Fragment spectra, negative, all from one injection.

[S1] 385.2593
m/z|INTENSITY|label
311.2226|999|C18H31O4-
293.2122|956|C18H29O3-
312.2258|104|
294.2153|103|
163.1117|54|
249.2225|50|C17H29O-
125.0960|16|
167.1070|16|
168.1141|15|
59.0123|14|
91.0386|11|
139.1116|11|
197.1174|11|
211.1334|11|
181.1228|10|
182.1299|10|
Assignment: Ion formula C21H37O6-; adduct and structure open. Class: Fatty Acyls. Confidence 1.00. Collision energy 27.5.

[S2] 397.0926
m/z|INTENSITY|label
277.0504|999|C17H9O4-
175.0028|203|
278.0537|106|
131.0128|80|
152.9949|28|
78.9578|20|
367.1404|18|
59.0125|17|
319.0608|13|
103.0177|12|
176.0059|10|
221.0604|10|
Assignment: Ion formula C21H17O8-; adduct and structure open. Confidence 0.91. Collision energy 27.5.

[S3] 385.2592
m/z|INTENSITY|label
311.2225|999|C18H31O4-
211.1333|193|
293.2119|144|C18H29O3-
91.0388|123|
312.2256|103|
197.1176|86|
59.0125|60|
385.2590|52|C21H37O6- (precursor)
129.0911|50|
199.1332|45|
181.1220|38|
113.0960|35|
169.1224|30|
89.0230|29|
183.1382|25|
99.0803|24|
193.1232|23|
71.0123|18|
212.1369|15|
127.0751|13|
294.2160|13|
57.0331|11|
151.1120|11|
171.1009|10|
275.2009|10|
Assignment: Ion formula C21H37O6-; adduct and structure open. Confidence 1.00. Collision energy 27.5.

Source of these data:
Species named by the depositors: Passiflora edulis
Instrument: Q Exactive
Data set: Reference metabolome of Passiflora edulis, several tissues, redundant spectra removed
